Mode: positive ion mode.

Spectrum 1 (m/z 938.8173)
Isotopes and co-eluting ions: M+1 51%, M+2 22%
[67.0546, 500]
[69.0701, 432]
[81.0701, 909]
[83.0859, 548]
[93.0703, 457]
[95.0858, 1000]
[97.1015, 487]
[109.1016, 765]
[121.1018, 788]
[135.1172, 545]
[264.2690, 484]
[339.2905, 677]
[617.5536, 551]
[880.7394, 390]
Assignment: Ion formula C60H108NO6+; adduct and structure open. Class: Glycerolipids. Retention 1251 s. Energy setting: 27.5.
Fragment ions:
m/z 880.7394 C56H98NO6+ loss of C4H10
m/z 617.5536 C40H73O4+
m/z 339.2905 C21H39O3+
m/z 264.2690 C18H34N+
m/z 135.1172 C10H15+
m/z 121.1018 C9H13+
m/z 109.1016 C8H13+
m/z 97.1015 C7H13+
m/z 95.0858 C7H11+
m/z 93.0703 C7H9+
m/z 83.0859 C6H11+
m/z 81.0701 C6H9+
m/z 69.0701 C5H9+
m/z 67.0546 C5H7+

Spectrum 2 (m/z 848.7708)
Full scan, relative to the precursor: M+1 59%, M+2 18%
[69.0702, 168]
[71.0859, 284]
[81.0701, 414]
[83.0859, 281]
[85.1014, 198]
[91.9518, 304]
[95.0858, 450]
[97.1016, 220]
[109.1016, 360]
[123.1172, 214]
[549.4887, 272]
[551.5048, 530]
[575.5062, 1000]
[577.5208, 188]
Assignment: Level 3: TG 50:2 | C53H98O6 | [M+NH4]+. Sum composition; the individual chains are not resolved. Retention 1253 s. Energy setting: 27.5.
Fragment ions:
m/z 577.5208 C37H69O4+
m/z 575.5062 C37H67O4+
m/z 551.5048 C35H67O4+
m/z 549.4887 C35H65O4+
m/z 123.1172 C9H15+
m/z 109.1016 C8H13+
m/z 97.1016 C7H13+
m/z 95.0858 C7H11+
m/z 85.1014 C6H13+
m/z 83.0859 C6H11+
m/z 81.0701 C6H9+
m/z 71.0859 C5H11+
m/z 69.0702 C5H9+

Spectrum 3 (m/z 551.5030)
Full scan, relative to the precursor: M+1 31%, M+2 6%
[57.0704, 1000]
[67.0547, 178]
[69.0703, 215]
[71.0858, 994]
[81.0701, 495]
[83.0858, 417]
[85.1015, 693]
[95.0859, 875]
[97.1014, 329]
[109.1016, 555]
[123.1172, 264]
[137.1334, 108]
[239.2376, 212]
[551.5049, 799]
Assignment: Ion formula C35H67O4+; adduct and structure open. Class: Glycerolipids. Retention 1253 s. Energy setting: 27.5.
Fragment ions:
m/z 551.5049 C35H67O4+ (precursor)
m/z 239.2376 C16H31O+
m/z 137.1334 C10H17+
m/z 123.1172 C9H15+
m/z 109.1016 C8H13+
m/z 97.1014 C7H13+
m/z 95.0859 C7H11+
m/z 85.1015 C6H13+
m/z 83.0858 C6H11+
m/z 81.0701 C6H9+
m/z 71.0858 C5H11+
m/z 69.0703 C5H9+
m/z 67.0547 C5H7+
m/z 57.0704 C4H9+

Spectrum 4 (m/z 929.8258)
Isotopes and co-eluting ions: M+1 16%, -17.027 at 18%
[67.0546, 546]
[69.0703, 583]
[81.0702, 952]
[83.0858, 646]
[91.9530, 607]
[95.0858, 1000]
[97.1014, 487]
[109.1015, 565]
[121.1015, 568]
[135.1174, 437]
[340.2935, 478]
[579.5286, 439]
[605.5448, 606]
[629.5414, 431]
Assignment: Ion formula C58H109N2O6+; adduct and structure open. This ion alone may not settle the call. Retention 1256 s. Energy setting: 27.5.
Fragment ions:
m/z 629.5414 C40H71NO4+•
m/z 605.5448 C34H73N2O6+
m/z 135.1174 C10H15+
m/z 121.1015 C9H13+
m/z 109.1015 C8H13+
m/z 97.1014 C7H13+
m/z 95.0858 C7H11+
m/z 83.0858 C6H11+
m/z 81.0702 C6H9+
m/z 69.0703 C5H9+
m/z 67.0546 C5H7+

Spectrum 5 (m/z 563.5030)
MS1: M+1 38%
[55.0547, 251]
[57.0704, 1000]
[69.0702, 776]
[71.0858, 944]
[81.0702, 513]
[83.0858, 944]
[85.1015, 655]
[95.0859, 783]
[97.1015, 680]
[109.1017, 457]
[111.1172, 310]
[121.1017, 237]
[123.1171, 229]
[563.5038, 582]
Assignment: C36H67O4+; most likely C36H68O5 as [M+H-H2O]+. No structure assigned. Class: Glycerolipids. Retention 1256 s. Energy setting: 27.5.
Fragment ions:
m/z 563.5038 C36H67O4+ (precursor)
m/z 123.1171 C9H15+
m/z 121.1017 C9H13+
m/z 111.1172 C8H15+
m/z 109.1017 C8H13+
m/z 97.1015 C7H13+
m/z 95.0859 C7H11+
m/z 85.1015 C6H13+
m/z 83.0858 C6H11+
m/z 81.0702 C6H9+
m/z 71.0858 C5H11+
m/z 69.0702 C5H9+
m/z 57.0704 C4H9+
m/z 55.0547 C4H7+

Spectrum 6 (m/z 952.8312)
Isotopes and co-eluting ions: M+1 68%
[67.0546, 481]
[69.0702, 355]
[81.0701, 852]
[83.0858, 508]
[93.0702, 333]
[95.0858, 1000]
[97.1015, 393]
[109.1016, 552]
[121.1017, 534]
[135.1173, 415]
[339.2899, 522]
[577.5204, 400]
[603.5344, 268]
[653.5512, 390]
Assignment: Lipid: TG 58:6 (C61H106O6, [M+NH4]+). Retention 1259 s. Energy setting: 27.5.
Fragment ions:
m/z 653.5512 C43H73O4+
m/z 603.5344 C39H71O4+
m/z 577.5204 C37H69O4+
m/z 339.2899 C21H39O3+
m/z 135.1173 C10H15+
m/z 121.1017 C9H13+
m/z 109.1016 C8H13+
m/z 97.1015 C7H13+
m/z 95.0858 C7H11+
m/z 93.0702 C7H9+
m/z 83.0858 C6H11+
m/z 81.0701 C6H9+
m/z 69.0702 C5H9+
m/z 67.0546 C5H7+

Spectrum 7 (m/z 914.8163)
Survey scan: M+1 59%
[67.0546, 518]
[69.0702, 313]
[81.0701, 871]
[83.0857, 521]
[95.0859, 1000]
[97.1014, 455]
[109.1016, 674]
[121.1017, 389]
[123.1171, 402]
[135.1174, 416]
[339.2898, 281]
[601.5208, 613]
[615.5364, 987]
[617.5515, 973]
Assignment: [M+NH4]+ of TG 55:4, C58H104O6 (rule-based lipid annotation). Retention 1259 s. Energy setting: 27.5.
Fragment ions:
m/z 617.5515 C40H73O4+
m/z 615.5364 C40H71O4+
m/z 601.5208 C39H69O4+
m/z 339.2898 C21H39O3+
m/z 135.1174 C10H15+
m/z 123.1171 C9H15+
m/z 121.1017 C9H13+
m/z 109.1016 C8H13+
m/z 97.1014 C7H13+
m/z 95.0859 C7H11+
m/z 83.0857 C6H11+
m/z 81.0701 C6H9+
m/z 69.0702 C5H9+
m/z 67.0546 C5H7+

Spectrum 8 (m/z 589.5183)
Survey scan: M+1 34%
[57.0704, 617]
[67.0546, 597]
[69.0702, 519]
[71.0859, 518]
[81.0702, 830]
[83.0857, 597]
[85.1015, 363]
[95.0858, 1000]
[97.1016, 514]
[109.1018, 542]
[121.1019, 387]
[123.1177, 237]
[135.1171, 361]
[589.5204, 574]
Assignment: Ion formula C38H69O4+; adduct and structure open. Class: Glycerolipids. Retention 1259 s. Energy setting: 27.5.
Fragment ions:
m/z 589.5204 C38H69O4+ (precursor)
m/z 135.1171 C10H15+
m/z 123.1177 C9H15+
m/z 121.1019 C9H13+
m/z 109.1018 C8H13+
m/z 97.1016 C7H13+
m/z 95.0858 C7H11+
m/z 85.1015 C6H13+
m/z 83.0857 C6H11+
m/z 81.0702 C6H9+
m/z 71.0859 C5H11+
m/z 69.0702 C5H9+
m/z 67.0546 C5H7+
m/z 57.0704 C4H9+

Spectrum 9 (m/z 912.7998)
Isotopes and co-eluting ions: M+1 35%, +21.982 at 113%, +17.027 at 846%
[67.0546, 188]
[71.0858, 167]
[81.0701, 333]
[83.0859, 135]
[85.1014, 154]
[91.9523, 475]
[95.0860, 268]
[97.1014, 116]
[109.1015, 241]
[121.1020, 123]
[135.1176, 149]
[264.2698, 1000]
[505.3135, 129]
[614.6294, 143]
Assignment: Ion formula C58H106NO6+; adduct and structure open. Class: Glycerolipids. Retention 1259 s. Energy setting: 27.5.
Fragment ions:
m/z 614.6294 C42H80NO+
m/z 264.2698 C18H34N+
m/z 135.1176 C10H15+
m/z 121.1020 C9H13+
m/z 109.1015 C8H13+
m/z 97.1014 C7H13+
m/z 95.0860 C7H11+
m/z 85.1014 C6H13+
m/z 83.0859 C6H11+
m/z 81.0701 C6H9+
m/z 71.0858 C5H11+
m/z 67.0546 C5H7+

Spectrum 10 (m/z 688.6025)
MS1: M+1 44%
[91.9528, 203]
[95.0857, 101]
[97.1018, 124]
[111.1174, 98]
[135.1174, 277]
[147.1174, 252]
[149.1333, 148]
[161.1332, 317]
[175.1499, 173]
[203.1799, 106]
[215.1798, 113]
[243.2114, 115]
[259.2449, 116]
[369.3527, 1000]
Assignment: cholesteryl ester; CE 20:5; C47H74O2; [M+NH4]+. Retention 1260 s. Energy setting: 27.5.
Fragment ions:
m/z 369.3527 C27H45+
m/z 259.2449 C19H31+
m/z 243.2114 C18H27+
m/z 215.1798 C16H23+
m/z 203.1799 C15H23+
m/z 175.1499 C13H19+
m/z 161.1332 C12H17+
m/z 149.1333 C11H17+
m/z 147.1174 C11H15+
m/z 135.1174 C10H15+
m/z 111.1174 C8H15+
m/z 97.1018 C7H13+
m/z 95.0857 C7H11+

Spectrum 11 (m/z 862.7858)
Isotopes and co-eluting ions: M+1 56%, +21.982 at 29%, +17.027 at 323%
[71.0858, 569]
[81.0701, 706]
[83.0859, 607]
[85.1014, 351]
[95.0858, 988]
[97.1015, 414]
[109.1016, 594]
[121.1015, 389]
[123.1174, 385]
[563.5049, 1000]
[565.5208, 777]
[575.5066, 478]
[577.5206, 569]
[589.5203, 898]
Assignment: [M+NH4]+ of TG 51:2, C54H100O6 (rule-based lipid annotation). Retention 1261 s. Energy setting: 27.5.
Fragment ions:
m/z 589.5203 C38H69O4+
m/z 577.5206 C37H69O4+
m/z 575.5066 C37H67O4+
m/z 565.5208 C36H69O4+
m/z 563.5049 C36H67O4+
m/z 123.1174 C9H15+
m/z 121.1015 C9H13+
m/z 109.1016 C8H13+
m/z 97.1015 C7H13+
m/z 95.0858 C7H11+
m/z 85.1014 C6H13+
m/z 83.0859 C6H11+
m/z 81.0701 C6H9+
m/z 71.0858 C5H11+

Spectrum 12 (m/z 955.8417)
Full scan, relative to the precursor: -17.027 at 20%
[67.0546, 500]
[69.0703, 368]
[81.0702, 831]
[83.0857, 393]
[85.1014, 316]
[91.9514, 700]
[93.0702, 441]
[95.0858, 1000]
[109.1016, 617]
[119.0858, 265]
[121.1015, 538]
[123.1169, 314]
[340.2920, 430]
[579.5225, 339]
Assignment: Ion formula C60H111N2O6+; adduct and structure open. This ion alone may not settle the call. Retention 1262 s. Energy setting: 27.5.
Fragment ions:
m/z 123.1169 C9H15+
m/z 121.1015 C9H13+
m/z 119.0858 C9H11+
m/z 109.1016 C8H13+
m/z 95.0858 C7H11+
m/z 93.0702 C7H9+
m/z 85.1014 C6H13+
m/z 83.0857 C6H11+
m/z 81.0702 C6H9+
m/z 69.0703 C5H9+
m/z 67.0546 C5H7+

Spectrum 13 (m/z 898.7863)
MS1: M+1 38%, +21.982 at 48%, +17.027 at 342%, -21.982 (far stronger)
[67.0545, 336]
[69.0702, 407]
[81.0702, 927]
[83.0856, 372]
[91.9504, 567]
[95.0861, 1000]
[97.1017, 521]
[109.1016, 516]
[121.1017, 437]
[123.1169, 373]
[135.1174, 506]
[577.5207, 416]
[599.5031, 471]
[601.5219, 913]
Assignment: [M+NH4]+ of TG 54:5, C57H100O6 (rule-based lipid annotation). Retention 1262 s. Energy setting: 27.5.
Fragment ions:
m/z 601.5219 C39H69O4+
m/z 599.5031 C39H67O4+
m/z 577.5207 C37H69O4+
m/z 135.1174 C10H15+
m/z 123.1169 C9H15+
m/z 121.1017 C9H13+
m/z 109.1016 C8H13+
m/z 97.1017 C7H13+
m/z 95.0861 C7H11+
m/z 83.0856 C6H11+
m/z 81.0702 C6H9+
m/z 69.0702 C5H9+
m/z 67.0545 C5H7+

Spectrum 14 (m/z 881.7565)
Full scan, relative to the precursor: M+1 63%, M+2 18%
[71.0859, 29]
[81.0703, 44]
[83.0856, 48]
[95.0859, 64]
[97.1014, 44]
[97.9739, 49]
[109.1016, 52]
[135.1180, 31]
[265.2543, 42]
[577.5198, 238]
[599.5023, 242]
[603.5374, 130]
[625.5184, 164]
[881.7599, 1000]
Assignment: C55H102NaO6+; most likely C55H102O6 as [M+Na]+. No structure assigned. Class: Glycerolipids. Retention 1264 s. Energy setting: 27.5.
Fragment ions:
m/z 881.7599 C55H102NaO6+ (precursor)
m/z 625.5184 C39H70NaO4+
m/z 265.2543 C18H33O+
m/z 135.1180 C10H15+
m/z 109.1016 C8H13+
m/z 97.1014 C7H13+
m/z 95.0859 C7H11+
m/z 83.0856 C6H11+
m/z 81.0703 C6H9+
m/z 71.0859 C5H11+

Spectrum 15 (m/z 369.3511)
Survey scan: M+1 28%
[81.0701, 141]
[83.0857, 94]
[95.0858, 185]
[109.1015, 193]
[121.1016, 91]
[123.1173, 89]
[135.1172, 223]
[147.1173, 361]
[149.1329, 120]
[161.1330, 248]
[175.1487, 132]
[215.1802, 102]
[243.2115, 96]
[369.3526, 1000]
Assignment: Ion formula C27H45+; adduct and structure open. Retention 1264 s. Energy setting: 27.5.
Fragment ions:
m/z 369.3526 C27H45+ (precursor)
m/z 243.2115 C18H27+ loss of C9H18
m/z 215.1802 C16H23+ loss of C11H22
m/z 175.1487 C13H19+ loss of C14H26
m/z 161.1330 C12H17+
m/z 149.1329 C11H17+
m/z 147.1173 C11H15+
m/z 135.1172 C10H15+
m/z 123.1173 C9H15+
m/z 121.1016 C9H13+
m/z 109.1015 C8H13+
m/z 95.0858 C7H11+
m/z 83.0857 C6H11+
m/z 81.0701 C6H9+

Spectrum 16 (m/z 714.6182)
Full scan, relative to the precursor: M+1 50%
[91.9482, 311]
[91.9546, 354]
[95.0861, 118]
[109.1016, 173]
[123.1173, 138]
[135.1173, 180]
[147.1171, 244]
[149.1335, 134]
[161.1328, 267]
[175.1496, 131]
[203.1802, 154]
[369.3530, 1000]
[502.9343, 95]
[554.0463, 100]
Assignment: [M+NH4]+ of CE 22:6, C49H76O2 (rule-based lipid annotation). Double-bond position and branching are not determined. Retention 1265 s. Energy setting: 27.5.
Fragment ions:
m/z 369.3530 C27H45+
m/z 203.1802 C15H23+
m/z 175.1496 C13H19+
m/z 161.1328 C12H17+
m/z 149.1335 C11H17+
m/z 147.1171 C11H15+
m/z 135.1173 C10H15+
m/z 123.1173 C9H15+
m/z 109.1016 C8H13+
m/z 95.0861 C7H11+

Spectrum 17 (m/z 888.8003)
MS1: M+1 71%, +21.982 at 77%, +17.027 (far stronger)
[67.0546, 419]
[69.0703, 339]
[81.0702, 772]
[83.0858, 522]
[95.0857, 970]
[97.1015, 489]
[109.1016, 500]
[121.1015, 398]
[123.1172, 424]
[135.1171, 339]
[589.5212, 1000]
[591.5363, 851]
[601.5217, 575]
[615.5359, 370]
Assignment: [M+NH4]+ of TG 53:3, C56H102O6 (rule-based lipid annotation). Retention 1267 s. Energy setting: 27.5.
Fragment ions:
m/z 615.5359 C40H71O4+
m/z 601.5217 C39H69O4+
m/z 591.5363 C38H71O4+
m/z 589.5212 C38H69O4+
m/z 135.1171 C10H15+
m/z 123.1172 C9H15+
m/z 121.1015 C9H13+
m/z 109.1016 C8H13+
m/z 97.1015 C7H13+
m/z 95.0857 C7H11+
m/z 83.0858 C6H11+
m/z 81.0702 C6H9+
m/z 69.0703 C5H9+
m/z 67.0546 C5H7+

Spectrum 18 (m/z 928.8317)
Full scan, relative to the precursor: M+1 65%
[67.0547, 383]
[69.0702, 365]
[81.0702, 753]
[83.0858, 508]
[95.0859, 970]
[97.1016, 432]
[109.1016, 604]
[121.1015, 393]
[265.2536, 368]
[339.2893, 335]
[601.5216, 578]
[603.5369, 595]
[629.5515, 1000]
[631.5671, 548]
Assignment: Lipid: TG 56:4 (C59H106O6, [M+NH4]+). Retention 1267 s. Energy setting: 27.5.
Fragment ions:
m/z 631.5671 C41H75O4+
m/z 629.5515 C41H73O4+
m/z 603.5369 C39H71O4+
m/z 601.5216 C39H69O4+
m/z 339.2893 C21H39O3+
m/z 265.2536 C18H33O+
m/z 121.1015 C9H13+
m/z 109.1016 C8H13+
m/z 97.1016 C7H13+
m/z 95.0859 C7H11+
m/z 83.0858 C6H11+
m/z 81.0702 C6H9+
m/z 69.0702 C5H9+
m/z 67.0547 C5H7+

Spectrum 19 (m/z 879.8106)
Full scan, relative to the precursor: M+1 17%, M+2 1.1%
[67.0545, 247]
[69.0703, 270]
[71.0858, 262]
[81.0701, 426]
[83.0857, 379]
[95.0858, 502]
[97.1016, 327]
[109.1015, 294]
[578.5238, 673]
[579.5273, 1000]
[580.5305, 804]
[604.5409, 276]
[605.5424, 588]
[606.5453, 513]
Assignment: Ion formula C54H107N2O6+; adduct and structure open. This ion alone may not settle the call. Retention 1267 s. Energy setting: 27.5.
Fragment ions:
m/z 606.5453 C38H72NO4+
m/z 605.5424 C38H71NO4+•
m/z 580.5305 C36H70NO4+
m/z 109.1015 C8H13+
m/z 97.1016 C7H13+
m/z 95.0858 C7H11+
m/z 83.0857 C6H11+
m/z 81.0701 C6H9+
m/z 71.0858 C5H11+
m/z 69.0703 C5H9+
m/z 67.0545 C5H7+

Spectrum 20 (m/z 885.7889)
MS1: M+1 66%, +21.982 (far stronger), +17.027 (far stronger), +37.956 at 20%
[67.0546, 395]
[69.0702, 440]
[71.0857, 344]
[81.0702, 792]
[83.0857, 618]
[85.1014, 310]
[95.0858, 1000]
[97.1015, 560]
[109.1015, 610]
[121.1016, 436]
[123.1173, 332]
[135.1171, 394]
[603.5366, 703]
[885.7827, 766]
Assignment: Tentative: TG 54:3 (C57H104O6, [M+H]+). Only the total of carbons and double bonds is known. Belongs to triacylglycerol. Retention 1267 s. Energy setting: 27.5.
Fragment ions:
m/z 603.5366 C39H71O4+
m/z 135.1171 C10H15+
m/z 123.1173 C9H15+
m/z 121.1016 C9H13+
m/z 109.1015 C8H13+
m/z 97.1015 C7H13+
m/z 95.0858 C7H11+
m/z 83.0857 C6H11+
m/z 81.0702 C6H9+
m/z 69.0702 C5H9+
m/z 67.0546 C5H7+

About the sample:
Acquired on: Thermo Q Exactive Orbitrap
Sample metadata: run type: pooled QC; material: Blood (plasma); chromatography: Reversed phase; Thermo Acclaim C30 (150 x 2.1mm,3um)
Dataset: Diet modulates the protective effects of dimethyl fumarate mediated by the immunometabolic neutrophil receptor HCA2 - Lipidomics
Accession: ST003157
